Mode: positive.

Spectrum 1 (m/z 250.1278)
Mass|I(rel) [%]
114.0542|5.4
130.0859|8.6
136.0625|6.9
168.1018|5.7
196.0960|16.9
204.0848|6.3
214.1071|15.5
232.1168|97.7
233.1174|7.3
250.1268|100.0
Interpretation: Likely formula C10H19NO6 ([M+H]+, ion C10H20NO6+). Confidence 0.95. Elutes at 0.3 min.
Chance of each structure for C10H19NO6 [M+H]+: 0.13 O=C(O)CCCCNCC(=O)C(O)C(O)CO (in silico) | 0.05 O=C(O)CCCCNCC1(O)OCC(O)C1O | 0.82 none of these
Fragment ions: 114.0542 C5H8NO2+ | 130.0859 C6H12NO2+ | 168.1018 C9H14NO2+ (loss of CH6O4) | 196.0960 C10H14NO3+ (loss of 3 H2O) | 214.1071 C10H16NO4+ (loss of 2 H2O) | 232.1168 C10H18NO5+ (loss of H2O) | 250.1268 precursor

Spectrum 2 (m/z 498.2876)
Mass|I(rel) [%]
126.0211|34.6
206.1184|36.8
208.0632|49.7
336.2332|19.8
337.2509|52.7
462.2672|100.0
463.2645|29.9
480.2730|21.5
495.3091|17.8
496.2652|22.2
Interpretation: The ion is C26H44NO6S+. Likely class: Steroids and steroid derivatives. Confidence 1.00. Elutes at 2.9 min.
Fragment ions: 126.0211 C2H8NO3S+ | 208.0632 C7H14NO4S+ | 337.2509 C24H33O+ | 462.2672 C26H40NO4S+ (loss of 2 H2O)

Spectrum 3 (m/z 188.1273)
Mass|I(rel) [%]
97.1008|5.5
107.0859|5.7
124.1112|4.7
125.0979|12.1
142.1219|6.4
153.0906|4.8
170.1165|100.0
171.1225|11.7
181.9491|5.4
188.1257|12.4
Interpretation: Likely formula C9H17NO3 ([M+H]+, ion C9H18NO3+). Likely class: Fatty Acyls. Confidence 0.94. Elutes at 2.1 min.
Chance of each structure for C9H17NO3 [M+H]+: 0.31 9-amino-9-oxononanoic acid, NC(=O)CCCCCCCC(=O)O | 0.07 8-amino-7-oxononanoic acid, CC(N)C(=O)CCCCCC(=O)O | 0.05 8-amino-2-methyl-8-oxooctanoic acid, CC(CCCCCC(N)=O)C(=O)O | 0.57 none of these
Fragment ions: 97.1008 C7H13+ (loss of C2H5NO3) | 107.0859 C8H11+ (loss of CH7NO3) | 124.1112 C8H14N+ (loss of CH2O2 + H2O) | 142.1219 C8H16NO+ (loss of CH2O2) | 153.0906 C9H13O2+ (loss of H2O + NH3) | 170.1165 C9H16NO2+ (loss of H2O) | 188.1257 precursor

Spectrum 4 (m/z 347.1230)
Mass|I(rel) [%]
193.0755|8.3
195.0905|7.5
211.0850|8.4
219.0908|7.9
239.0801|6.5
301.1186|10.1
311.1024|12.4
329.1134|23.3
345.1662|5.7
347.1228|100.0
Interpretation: Likely formula C17H18N2O6 ([M+H]+, ion C17H19N2O6+). Confidence 0.83. Elutes at 1.9 min.
Chance of each structure for C17H18N2O6 [M+H]+: 0.18 O=C(O)c1cc2c([nH]c3ccccc32)c(C(O)CC(O)C(O)CO)n1 (in silico) | 0.82 none of these
Fragment ions: 193.0755 C13H9N2+ | 195.0905 C13H11N2+ | 211.0850 C13H11N2O+ | 219.0908 C15H11N2+ | 239.0801 C14H11N2O2+ | 301.1186 C16H17N2O4+ (loss of CH2O2) | 311.1024 C17H15N2O4+ (loss of 2 H2O) | 329.1134 C17H17N2O5+ (loss of H2O) | 347.1228 precursor

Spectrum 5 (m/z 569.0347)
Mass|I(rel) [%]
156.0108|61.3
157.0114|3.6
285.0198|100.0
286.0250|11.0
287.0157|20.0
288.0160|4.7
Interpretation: The ion is C20H19Cl2N8O4S2+. Likely class: Benzene and substituted derivatives. Confidence 0.99. Elutes at 2.4 min.

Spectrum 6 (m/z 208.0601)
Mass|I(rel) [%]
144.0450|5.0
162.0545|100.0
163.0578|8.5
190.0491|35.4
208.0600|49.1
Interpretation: The ion is C10H10NO4+. Confidence 1.00. Elutes at 1.7 min.
Fragment ions: 144.0450 C9H6NO+ (loss of CH2O2 + H2O) | 162.0545 C9H8NO2+ (loss of CH2O2) | 190.0491 C10H8NO3+ (loss of H2O) | 208.0600 precursor

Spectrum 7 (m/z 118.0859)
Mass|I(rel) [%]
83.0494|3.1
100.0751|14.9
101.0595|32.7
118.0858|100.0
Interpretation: The ion is C5H12NO2+. Confidence 1.00. Elutes at 0.3 min.
Fragment ions: 83.0494 C5H7O+ (loss of H2O + NH3) | 100.0751 C5H10NO+ (loss of H2O) | 101.0595 C5H9O2+ (loss of NH3) | 118.0858 precursor

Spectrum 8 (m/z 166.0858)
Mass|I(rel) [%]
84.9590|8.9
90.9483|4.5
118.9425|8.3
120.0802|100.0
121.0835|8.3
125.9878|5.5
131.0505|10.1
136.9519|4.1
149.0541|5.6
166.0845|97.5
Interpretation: The ion is C9H12NO2+. Confidence 1.00. Elutes at 1.1 min.
Chance of each structure: 0.29 Cinnamic acid, O=C(O)C=Cc1ccccc1 as [M+NH4]+ | 0.12 Phenylalanine, NC(Cc1ccccc1)C(=O)O as [M+H]+ | 0.59 none of these
Fragment ions: 120.0802 C8H10N+ (loss of CH2O2) | 166.0845 precursor

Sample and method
Source: Mus musculus
Instrument: Bruker impact HD (Q-TOF)
Preparation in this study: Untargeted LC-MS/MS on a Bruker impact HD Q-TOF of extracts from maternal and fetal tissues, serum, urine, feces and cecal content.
Time: embryonic day 17.5
Material: feces
Data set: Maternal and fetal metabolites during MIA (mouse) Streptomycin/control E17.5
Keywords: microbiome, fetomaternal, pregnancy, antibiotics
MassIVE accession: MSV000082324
